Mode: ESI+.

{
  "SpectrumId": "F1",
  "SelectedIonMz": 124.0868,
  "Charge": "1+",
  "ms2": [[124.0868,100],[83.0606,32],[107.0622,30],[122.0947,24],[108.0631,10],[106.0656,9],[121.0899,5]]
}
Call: The ion is C6H10N3+. Elutes at 791 s.
Peaks: 124.0868 = C6H10N3+ (precursor); 107.0622 = C6H7N2+ (loss of NH3); 83.0606 = C4H7N2+ (loss of C2H3N)

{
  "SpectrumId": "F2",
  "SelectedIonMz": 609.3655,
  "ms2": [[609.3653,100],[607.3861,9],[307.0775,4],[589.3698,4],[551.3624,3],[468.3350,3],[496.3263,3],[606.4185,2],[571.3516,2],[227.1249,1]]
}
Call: Unknown. Elutes at 461 s.

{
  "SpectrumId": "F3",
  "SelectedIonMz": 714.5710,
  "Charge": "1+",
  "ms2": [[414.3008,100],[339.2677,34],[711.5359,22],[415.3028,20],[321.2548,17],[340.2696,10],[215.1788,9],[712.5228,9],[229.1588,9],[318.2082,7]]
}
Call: Likely formula C44H75NO6 ([M+H]+, ion C44H76NO6+). Likely class: Steroids and steroid derivatives. Elutes at 663 s.
Peaks: 414.3008 = C26H40NO3+; 339.2677 = C24H35O+; 321.2548 = C24H33+; 318.2082 = C19H28NO3+; 229.1588 = C16H21O+; 215.1788 = C16H23+
Candidates for C44H75NO6 [M+H]+, with the chance of each: CCCCCCCCC=CCCCCCCCC(=O)OC1CCC2(C)C(CCC3C2CC(O)C2(C)C(C(C)CCC(=O)NCC(=O)O)CCC32)C1 (in silico) 14%; other 86%

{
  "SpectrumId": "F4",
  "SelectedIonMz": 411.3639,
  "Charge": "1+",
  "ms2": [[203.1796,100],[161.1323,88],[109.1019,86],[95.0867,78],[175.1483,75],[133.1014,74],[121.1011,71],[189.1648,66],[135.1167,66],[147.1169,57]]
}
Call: The ion is C29H47O+. Elutes at 522 s.
Peaks: 203.1796 = C15H23+; 189.1648 = C14H21+; 175.1483 = C13H19+; 161.1323 = C12H17+; 147.1169 = C11H15+; 135.1167 = C10H15+; 133.1014 = C10H13+; 121.1011 = C9H13+; 109.1019 = C8H13+; 95.0867 = C7H11+

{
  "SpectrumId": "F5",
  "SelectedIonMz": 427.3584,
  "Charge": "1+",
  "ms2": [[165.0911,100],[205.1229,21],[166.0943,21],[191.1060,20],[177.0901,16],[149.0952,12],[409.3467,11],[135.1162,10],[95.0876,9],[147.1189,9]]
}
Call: The ion is C29H47O2+. Elutes at 530 s.
Peaks: 409.3467 = C29H45O+ (loss of H2O); 205.1229 = C13H17O2+; 191.1060 = C12H15O2+; 177.0901 = C11H13O2+; 165.0911 = C10H13O2+; 149.0952 = C10H13O+; 147.1189 = C11H15+; 135.1162 = C10H15+; 95.0876 = C7H11+
Candidates for C29H46O2 [M+H]+, with the chance of each: CC(C)=CCCC(C)=CCCC(C)CCCC1(C)CCc2c(C)c(O)c(C)c(C)c2O1 48%; other 52%

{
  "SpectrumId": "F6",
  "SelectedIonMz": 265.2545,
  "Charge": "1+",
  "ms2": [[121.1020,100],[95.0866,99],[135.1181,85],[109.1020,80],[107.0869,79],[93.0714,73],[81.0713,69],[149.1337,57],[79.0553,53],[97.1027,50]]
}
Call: The ion is C18H33O+. Elutes at 464 s.
Peaks: 149.1337 = C11H17+; 135.1181 = C10H15+; 121.1020 = C9H13+; 109.1020 = C8H13+; 107.0869 = C8H11+; 97.1027 = C7H13+; 95.0866 = C7H11+; 93.0714 = C7H9+; 81.0713 = C6H9+; 79.0553 = C6H7+

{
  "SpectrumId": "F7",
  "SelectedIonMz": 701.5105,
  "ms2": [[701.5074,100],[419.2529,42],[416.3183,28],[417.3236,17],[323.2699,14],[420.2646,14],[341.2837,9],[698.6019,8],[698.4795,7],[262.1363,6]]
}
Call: Unknown. Elutes at 716 s.

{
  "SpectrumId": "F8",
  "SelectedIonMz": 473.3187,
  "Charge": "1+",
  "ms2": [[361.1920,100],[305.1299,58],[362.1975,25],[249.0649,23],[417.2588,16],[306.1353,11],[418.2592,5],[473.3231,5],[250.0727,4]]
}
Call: Likely formula C29H45O3P ([M+H]+, ion C29H46O3P+). Likely class: Benzene and substituted derivatives. Elutes at 591 s.
Peaks: 473.3231 = C29H46O3P+ (precursor); 417.2588 = C25H38O3P+ (loss of C4H8); 361.1920 = C21H30O3P+; 305.1299 = C17H22O3P+
Candidates for C29H45O3P [M+H]+, with the chance of each: CC(C)(C)c1ccc(OP(C)(=O)Oc2ccc(C(C)(C)C)cc2C(C)(C)C)c(C(C)(C)C)c1 25%; bis(2,4-ditert-butylphenyl) methyl phosphite, COP(Oc1ccc(C(C)(C)C)cc1C(C)(C)C)Oc1ccc(C(C)(C)C)cc1C(C)(C)C 14%; Cc1cc(C(C)(C)C)c(OP(O)Oc2ccc(C(C)(C)C)cc2C(C)(C)C)c(C(C)(C)C)c1 11%; other 50%

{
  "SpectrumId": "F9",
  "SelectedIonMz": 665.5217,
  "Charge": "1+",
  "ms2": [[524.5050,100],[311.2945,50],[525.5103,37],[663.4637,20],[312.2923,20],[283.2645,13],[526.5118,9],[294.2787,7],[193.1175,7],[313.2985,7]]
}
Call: Likely formula C35H73N2O7P ([M+H]+, ion C35H74N2O7P+). Elutes at 563 s.
Peaks: 524.5050 = C33H66NO3+; 312.2923 = C19H38NO2+; 311.2945 = C20H39O2+; 294.2787 = C19H36NO+; 283.2645 = C18H35O2+; 193.1175 = C7H17N2O4+

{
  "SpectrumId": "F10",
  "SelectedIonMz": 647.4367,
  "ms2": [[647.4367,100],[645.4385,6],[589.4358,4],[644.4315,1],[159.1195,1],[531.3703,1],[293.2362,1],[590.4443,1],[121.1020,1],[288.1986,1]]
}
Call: No annotation. Elutes at 512 s.

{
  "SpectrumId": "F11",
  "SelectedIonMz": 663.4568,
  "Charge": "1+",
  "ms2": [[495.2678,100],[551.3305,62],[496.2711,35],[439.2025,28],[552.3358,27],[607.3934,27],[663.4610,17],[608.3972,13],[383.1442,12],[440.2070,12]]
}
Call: C42H63O4P, [M+H]+: Tris(2,4-di-tert-butylphenyl)phosphate or an isomer (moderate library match). CC(C)(C)c1ccc(OP(=O)(Oc2ccc(C(C)(C)C)cc2C(C)(C)C)Oc2ccc(C(C)(C)C)cc2C(C)(C)C)c(C(C)(C)C)c1. Elutes at 714 s.
Peaks: 663.4610 = C42H64O4P+ (precursor); 607.3934 = C38H56O4P+ (loss of C4H8); 551.3305 = C34H48O4P+; 495.2678 = C30H40O4P+; 439.2025 = C26H32O4P+; 383.1442 = C22H24O4P+

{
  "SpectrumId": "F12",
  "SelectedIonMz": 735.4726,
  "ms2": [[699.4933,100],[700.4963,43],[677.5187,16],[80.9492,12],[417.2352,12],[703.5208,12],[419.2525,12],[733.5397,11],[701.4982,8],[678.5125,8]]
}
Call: Not annotated. Elutes at 677 s.

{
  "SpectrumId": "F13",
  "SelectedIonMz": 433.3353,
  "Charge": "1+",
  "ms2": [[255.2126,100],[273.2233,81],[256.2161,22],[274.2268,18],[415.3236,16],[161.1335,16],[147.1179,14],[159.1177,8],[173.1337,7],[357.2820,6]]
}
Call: The ion is C27H45O4+. Elutes at 457 s.
Peaks: 415.3236 = C27H43O3+ (loss of H2O); 357.2820 = C24H37O2+ (loss of C3H8O2); 273.2233 = C19H29O+; 255.2126 = C19H27+; 173.1337 = C13H17+; 161.1335 = C12H17+; 159.1177 = C12H15+; 147.1179 = C11H15+

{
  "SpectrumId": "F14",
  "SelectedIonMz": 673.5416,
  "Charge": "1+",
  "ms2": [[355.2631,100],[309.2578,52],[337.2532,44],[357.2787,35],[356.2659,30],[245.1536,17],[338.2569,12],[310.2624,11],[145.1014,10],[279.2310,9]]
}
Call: Likely formula C42H72O6 ([M+H]+, ion C42H73O6+). Elutes at 609 s.
Peaks: 357.2787 = C24H37O2+; 355.2631 = C24H35O2+; 337.2532 = C24H33O+; 309.2578 = C23H33+; 279.2310 = C18H31O2+; 245.1536 = C16H21O2+; 145.1014 = C11H13+
Candidates for C42H72O6 [M+H]+, with the chance of each: CCCCCCC(O)CCCCCCCCCCC(=O)OC1CCC2(C)C(CCC3C2CC(=O)C2(C)C(C(C)CCC(=O)O)CCC32)C1 (in silico) 9%; CCCCCCCCC=CCCCCCCCC(=O)OC1CCC2(C)C(C1)CC(O)C1C2CC(O)C2(C)C(C(C)CCC(=O)O)CCC12 7%; other 84%

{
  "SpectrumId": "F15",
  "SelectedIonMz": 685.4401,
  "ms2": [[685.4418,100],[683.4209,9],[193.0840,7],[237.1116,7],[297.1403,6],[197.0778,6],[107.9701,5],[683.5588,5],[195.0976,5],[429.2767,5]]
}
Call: Not annotated. Elutes at 750 s.

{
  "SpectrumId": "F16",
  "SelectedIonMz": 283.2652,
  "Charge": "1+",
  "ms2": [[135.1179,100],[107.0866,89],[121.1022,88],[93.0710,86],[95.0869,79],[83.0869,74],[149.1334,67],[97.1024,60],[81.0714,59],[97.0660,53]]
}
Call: The ion is C18H35O2+. Elutes at 463 s.
Peaks: 149.1334 = C11H17+; 135.1179 = C10H15+; 121.1022 = C9H13+; 107.0866 = C8H11+; 97.1024 = C7H13+; 97.0660 = C6H9O+; 95.0869 = C7H11+; 93.0710 = C7H9+; 83.0869 = C6H11+; 81.0714 = C6H9+

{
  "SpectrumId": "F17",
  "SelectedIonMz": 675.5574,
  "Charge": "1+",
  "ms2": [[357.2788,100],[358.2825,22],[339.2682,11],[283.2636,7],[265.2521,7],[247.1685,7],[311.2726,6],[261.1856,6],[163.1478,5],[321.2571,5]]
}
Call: The ion is C42H75O6+. Likely class: Steroids and steroid derivatives. Elutes at 625 s.
Peaks: 357.2788 = C24H37O2+; 339.2682 = C24H35O+; 321.2571 = C24H33+; 311.2726 = C23H35+; 283.2636 = C18H35O2+; 265.2521 = C18H33O+; 261.1856 = C17H25O2+; 247.1685 = C16H23O2+; 163.1478 = C12H19+

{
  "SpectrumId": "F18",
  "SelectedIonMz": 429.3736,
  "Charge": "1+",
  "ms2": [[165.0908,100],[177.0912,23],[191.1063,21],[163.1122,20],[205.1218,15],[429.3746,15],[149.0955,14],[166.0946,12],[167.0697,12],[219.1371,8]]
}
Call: The ion is C29H49O2+. Elutes at 643 s.
Peaks: 429.3746 = C29H49O2+ (precursor); 219.1371 = C14H19O2+; 205.1218 = C13H17O2+; 191.1063 = C12H15O2+; 177.0912 = C11H13O2+; 165.0908 = C10H13O2+; 163.1122 = C11H15O+; 149.0955 = C10H13O+
Candidates, with the chance of each: Cc1c(C)c2c(c(C)c1O)C=CC(C)(CCCC(C)CCCC(C)CCCC(C)C)O2 as [M+H]+ 12%; Tocopherylquinone, CC1=C(C)C(=O)C(CCC(C)(O)CCCC(C)CCCC(C)CCCC(C)C)=C(C)C1=O as [M+H-H2O]+ 9%; Cc1c(C)c2c(c(C)c1O)CCC(C)(CCCC(C)CCCC(C)CCCC(C)(C)O)O2 as [M+H-H2O]+ 4%; 13-hydroxy-alpha-tocopherol, Cc1c(C)c2c(c(C)c1O)CCC(C)(CCCC(C)CCCC(C)CCCC(C)CO)O2 as [M+H-H2O]+ 3%; other 72%

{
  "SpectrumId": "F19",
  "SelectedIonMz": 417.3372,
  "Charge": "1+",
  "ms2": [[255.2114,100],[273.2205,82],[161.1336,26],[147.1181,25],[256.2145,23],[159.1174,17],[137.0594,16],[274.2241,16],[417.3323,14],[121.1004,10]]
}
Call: Level 3: C27H44O3 | [M+H]+ | Tigogenin or isomer | CC1CCC2(OC1)OC1CC3C4CCC5CC(O)CCC5(C)C4CCC3(C)C1C2C. Elutes at 543 s.
Peaks: 273.2205 = C19H29O+; 255.2114 = C19H27+; 161.1336 = C12H17+; 159.1174 = C12H15+; 147.1181 = C11H15+; 121.1004 = C9H13+

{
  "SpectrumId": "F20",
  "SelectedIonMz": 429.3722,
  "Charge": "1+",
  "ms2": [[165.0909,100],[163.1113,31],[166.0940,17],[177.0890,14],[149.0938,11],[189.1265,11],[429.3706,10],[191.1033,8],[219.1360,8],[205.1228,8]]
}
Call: The ion is C29H49O2+. Elutes at 637 s.
Peaks: 429.3706 = C29H49O2+ (precursor); 219.1360 = C14H19O2+; 205.1228 = C13H17O2+; 189.1265 = C13H17O+; 165.0909 = C10H13O2+; 163.1113 = C11H15O+
Candidates for C29H48O2 [M+H]+, with the chance of each: Cc1c(C)c2c(c(C)c1O)CCC(C)(C=CCC(C)CCCC(C)CCCC(C)C)O2 26%; other 74%

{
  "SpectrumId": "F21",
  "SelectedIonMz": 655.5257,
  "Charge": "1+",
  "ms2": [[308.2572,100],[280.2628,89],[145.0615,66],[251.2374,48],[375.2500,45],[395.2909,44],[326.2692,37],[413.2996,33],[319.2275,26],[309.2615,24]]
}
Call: Likely formula C37H70N2O7 ([M+H]+, ion C37H71N2O7+). Elutes at 652 s.
Peaks: 413.2996 = C22H41N2O5+; 395.2909 = C22H39N2O4+; 375.2500 = C18H35N2O6+; 326.2692 = C19H36NO3+; 308.2572 = C19H34NO2+; 280.2628 = C18H34NO+; 251.2374 = C17H31O+; 145.0615 = C5H9N2O3+
Candidates for C37H70N2O7 [M+H]+, with the chance of each: CC(C)CCCCCCCCCCCC(=O)OC(CCCCCCCCCCCC(C)C)CC(=O)NCC(=O)NC(CO)C(=O)O 49%; NAGlySer 15:0/17:0, CCCCCCCCCCCCCCC(=O)OC(CCCCCCCC)CCCCCCCC(=O)NCC(=O)NC(CO)C(=O)O 5%; other 46%

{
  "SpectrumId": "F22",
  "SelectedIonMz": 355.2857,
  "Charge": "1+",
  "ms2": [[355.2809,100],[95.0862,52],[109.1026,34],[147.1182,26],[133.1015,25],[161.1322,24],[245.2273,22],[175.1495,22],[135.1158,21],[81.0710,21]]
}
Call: Likely formula C21H38O4 ([M+H]+, ion C21H39O4+). Elutes at 486 s.
Peaks: 245.2273 = C18H29+; 175.1495 = C13H19+; 161.1322 = C12H17+; 147.1182 = C11H15+; 135.1158 = C10H15+; 133.1015 = C10H13+; 109.1026 = C8H13+; 95.0862 = C7H11+; 81.0710 = C6H9+

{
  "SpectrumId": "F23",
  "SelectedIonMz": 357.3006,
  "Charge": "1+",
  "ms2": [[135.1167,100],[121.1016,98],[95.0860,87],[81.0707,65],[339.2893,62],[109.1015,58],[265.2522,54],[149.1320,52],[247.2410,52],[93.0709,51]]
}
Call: [M+H]+ of MG 18:1, C21H40O4. Elutes at 519 s.
Peaks: 339.2893 = C21H39O3+ (loss of H2O); 265.2522 = C18H33O+ (loss of C3H8O3); 247.2410 = C18H31+; 149.1320 = C11H17+; 135.1167 = C10H15+; 121.1016 = C9H13+; 109.1015 = C8H13+; 95.0860 = C7H11+; 93.0709 = C7H9+; 81.0707 = C6H9+

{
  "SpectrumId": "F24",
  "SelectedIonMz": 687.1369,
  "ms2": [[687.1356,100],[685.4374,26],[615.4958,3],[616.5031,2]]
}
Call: Unassigned. Elutes at 727 s.

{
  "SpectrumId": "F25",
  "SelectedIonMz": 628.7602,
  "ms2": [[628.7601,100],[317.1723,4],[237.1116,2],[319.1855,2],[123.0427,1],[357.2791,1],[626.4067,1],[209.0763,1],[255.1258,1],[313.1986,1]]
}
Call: No annotation. Elutes at 677 s.

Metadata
Organism: Homo sapiens
Instrument: maXis
Preparation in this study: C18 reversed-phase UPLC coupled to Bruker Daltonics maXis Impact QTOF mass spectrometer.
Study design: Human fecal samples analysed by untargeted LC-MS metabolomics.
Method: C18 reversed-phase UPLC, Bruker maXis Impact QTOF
Material: feces
Data set: ONR - Human- QTOF
Keywords: human, fecal
Repository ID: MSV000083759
